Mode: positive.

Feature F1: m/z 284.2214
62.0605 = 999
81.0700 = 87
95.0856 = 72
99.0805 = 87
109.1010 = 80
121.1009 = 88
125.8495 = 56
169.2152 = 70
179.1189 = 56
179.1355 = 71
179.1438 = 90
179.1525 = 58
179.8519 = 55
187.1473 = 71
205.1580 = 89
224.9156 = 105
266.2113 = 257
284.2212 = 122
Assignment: Likely formula C16H29NO3 ([M+H]+, ion C16H30NO3+). It comes off at 651 s.
Assigned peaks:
- 284.2212 precursor
- 266.2113 C16H28NO2+
- 205.1580 C14H21O+
- 187.1473 C14H19+
- 121.1009 C9H13+
- 109.1010 C8H13+
- 99.0805 C6H11O+
- 95.0856 C7H11+
- 81.0700 C6H9+
- 62.0605 C2H8NO+

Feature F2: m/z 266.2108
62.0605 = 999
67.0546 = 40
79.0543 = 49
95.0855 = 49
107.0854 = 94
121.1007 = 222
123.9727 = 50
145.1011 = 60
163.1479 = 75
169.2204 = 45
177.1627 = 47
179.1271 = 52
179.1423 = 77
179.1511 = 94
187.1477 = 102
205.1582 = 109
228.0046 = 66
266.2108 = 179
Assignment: NAE 14:3, C16H27NO2, [M+H]+; N-acylethanolamine by its class-specific fragments. Co-elutes with F1, which gives this ion as a fragment: possibly formed in the source. It comes off at 652 s.
Assigned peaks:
- 266.2108 precursor
- 205.1582 C14H21O+
- 187.1477 C14H19+
- 179.1423 C12H19O+
- 177.1627 C13H21+
- 163.1479 C12H19+
- 145.1011 C11H13+
- 121.1007 C9H13+
- 107.0854 C8H11+
- 95.0855 C7H11+
- 79.0543 C6H7+
- 67.0546 C5H7+
- 62.0605 C2H8NO+

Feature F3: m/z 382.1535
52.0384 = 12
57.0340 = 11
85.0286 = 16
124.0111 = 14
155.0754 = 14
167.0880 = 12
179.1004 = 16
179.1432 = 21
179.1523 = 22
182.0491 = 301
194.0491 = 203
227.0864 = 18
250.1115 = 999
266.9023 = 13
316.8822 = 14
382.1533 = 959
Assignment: Likely formula C16H23N5O4S ([M+H]+, ion C16H24N5O4S+). Likely class: Purine nucleosides. It comes off at 652 s.
Assigned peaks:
- 382.1533 precursor
- 250.1115 C11H16N5S+
- 194.0491 C7H8N5S+
- 182.0491 C6H8N5S+
Candidates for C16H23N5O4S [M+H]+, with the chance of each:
- CSc1nc(NCC=C(C)C)c2ncn(C3OC(CO)C(O)C3O)c2n1: 57%
- none of these: 43%

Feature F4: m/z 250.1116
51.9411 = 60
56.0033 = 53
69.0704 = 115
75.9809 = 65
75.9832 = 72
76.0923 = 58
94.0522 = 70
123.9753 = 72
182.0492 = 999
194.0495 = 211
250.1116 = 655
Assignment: Likely formula C11H15N5S ([M+H]+, ion C11H16N5S+). It comes off at 656 s.
Assigned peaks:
- 250.1116 precursor
- 194.0495 C7H8N5S+
- 182.0492 C6H8N5S+
- 69.0704 C5H9+
Candidates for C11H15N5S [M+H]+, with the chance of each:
- N-(3-methylbut-2-enyl)-2-methylsulfanyl-7H-purin-6-amine, CSc1nc(NCC=C(C)C)c2[nH]cnc2n1: 22%
- none of these: 78%

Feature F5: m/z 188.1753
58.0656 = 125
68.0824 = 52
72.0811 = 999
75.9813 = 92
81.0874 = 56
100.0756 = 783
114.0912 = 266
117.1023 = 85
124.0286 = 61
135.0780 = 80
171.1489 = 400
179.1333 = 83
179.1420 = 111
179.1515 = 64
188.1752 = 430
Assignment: Level 3: C9H21N3O | [M+H]+ | N1-Acetylspermidine or isomer | C(CN)CCNCCCNC(C)=O. Compound class: Organic acids and derivatives / Carboximidic acids and derivatives. It comes off at 656 s.
Assigned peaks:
- 188.1752 precursor
- 171.1489 C9H19N2O+
- 117.1023 C5H13N2O+
- 114.0912 C6H12NO+
- 100.0756 C5H10NO+
- 72.0811 C4H10N+
- 58.0656 C3H8N+

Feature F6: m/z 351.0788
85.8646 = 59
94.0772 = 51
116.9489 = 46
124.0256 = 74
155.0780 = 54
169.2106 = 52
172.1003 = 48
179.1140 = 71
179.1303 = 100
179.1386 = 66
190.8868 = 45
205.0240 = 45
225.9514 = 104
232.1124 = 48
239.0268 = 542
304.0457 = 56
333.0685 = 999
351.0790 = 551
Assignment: No confident match or formula. It comes off at 659 s.

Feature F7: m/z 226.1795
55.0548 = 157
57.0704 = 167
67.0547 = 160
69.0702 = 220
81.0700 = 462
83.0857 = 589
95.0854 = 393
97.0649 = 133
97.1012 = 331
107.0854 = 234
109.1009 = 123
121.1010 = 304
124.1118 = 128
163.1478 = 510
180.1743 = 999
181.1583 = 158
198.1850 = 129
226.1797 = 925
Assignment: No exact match. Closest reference: FA 13:1;O2 ([M+H-H2O]+ 227.1642), shifted by -0.9840 (+HN -O). Ion formula C13H24NO2+. The formula is firmer than the structure. It comes off at 660 s.
Assigned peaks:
- 226.1797 precursor
- 181.1583 C12H21O+
- 180.1743 C12H22N+
- 163.1478 C12H19+
- 124.1118 C8H14N+
- 121.1010 C9H13+
- 109.1009 C8H13+
- 107.0854 C8H11+
- 97.1012 C7H13+
- 97.0649 C6H9O+
- 95.0854 C7H11+
- 83.0857 C6H11+
- 81.0700 C6H9+
- 69.0702 C5H9+
- 67.0547 C5H7+
- 57.0704 C4H9+
- 55.0548 C4H7+

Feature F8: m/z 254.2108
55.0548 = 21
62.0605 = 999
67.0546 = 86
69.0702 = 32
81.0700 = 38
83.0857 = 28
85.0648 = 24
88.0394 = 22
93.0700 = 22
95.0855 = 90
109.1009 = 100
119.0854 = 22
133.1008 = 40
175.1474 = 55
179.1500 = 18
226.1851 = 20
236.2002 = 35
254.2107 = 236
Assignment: Level 3: NAE 13:2 | C15H27NO2 | [M+H]+. It comes off at 662 s.
Assigned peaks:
- 254.2107 precursor
- 175.1474 C13H19+
- 109.1009 C8H13+
- 95.0855 C7H11+
- 67.0546 C5H7+
- 62.0605 C2H8NO+

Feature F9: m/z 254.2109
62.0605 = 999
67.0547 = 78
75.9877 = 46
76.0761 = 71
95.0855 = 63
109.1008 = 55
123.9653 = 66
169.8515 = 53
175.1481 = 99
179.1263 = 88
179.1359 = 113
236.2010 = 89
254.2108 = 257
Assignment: [M+H]+ of NAE 13:2, C15H27NO2 (rule-based lipid annotation). It comes off at 664 s.
Assigned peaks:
- 254.2108 precursor
- 236.2010 C15H26NO+
- 175.1481 C13H19+
- 109.1008 C8H13+
- 95.0855 C7H11+
- 76.0761 C3H10NO+
- 67.0547 C5H7+
- 62.0605 C2H8NO+

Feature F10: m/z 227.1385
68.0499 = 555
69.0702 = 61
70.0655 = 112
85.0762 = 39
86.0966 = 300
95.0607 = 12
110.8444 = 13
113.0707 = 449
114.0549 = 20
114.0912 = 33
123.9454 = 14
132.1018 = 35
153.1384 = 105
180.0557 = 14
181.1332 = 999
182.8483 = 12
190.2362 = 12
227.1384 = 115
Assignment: Likely formula C11H18N2O3 ([M+H]+, ion C11H19N2O3+). Likely class: Carboxylic acids and derivatives. It comes off at 664 s.
Assigned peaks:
- 227.1384 precursor
- 181.1332 C10H17N2O+
- 153.1384 C9H17N2+
- 113.0707 C5H9N2O+
- 86.0966 C5H12N+
- 70.0655 C4H8N+
- 69.0702 C5H9+
- 68.0499 C4H6N+

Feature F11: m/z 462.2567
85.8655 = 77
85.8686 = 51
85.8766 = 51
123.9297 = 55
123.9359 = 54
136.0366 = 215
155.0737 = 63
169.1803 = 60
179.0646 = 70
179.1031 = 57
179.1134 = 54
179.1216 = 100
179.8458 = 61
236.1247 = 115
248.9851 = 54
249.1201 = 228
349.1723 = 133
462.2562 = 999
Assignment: No annotation. It comes off at 665 s.

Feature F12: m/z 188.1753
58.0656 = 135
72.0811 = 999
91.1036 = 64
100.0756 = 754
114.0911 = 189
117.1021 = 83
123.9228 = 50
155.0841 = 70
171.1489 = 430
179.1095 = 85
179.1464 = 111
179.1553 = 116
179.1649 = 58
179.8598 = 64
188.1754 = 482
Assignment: Tentative: N1-Acetylspermidine (C9H21N3O, [M+H]+), CC(=O)NCCCNCCCCN, or a close isomer. It comes off at 665 s.
Assigned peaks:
- 188.1754 precursor
- 171.1489 C9H19N2O+
- 117.1021 C5H13N2O+
- 114.0911 C6H12NO+
- 100.0756 C5H10NO+
- 72.0811 C4H10N+
- 58.0656 C3H8N+

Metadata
Run type: pooled QC
Method: positive ionization, MS/MS, C18 HPLC-HRMS
Study: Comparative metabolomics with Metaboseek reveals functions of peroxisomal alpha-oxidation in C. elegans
Tags: metabolomics, C. elegans, alpha-oxidation, beta-oxidation, peroxisome, comparative
MassIVE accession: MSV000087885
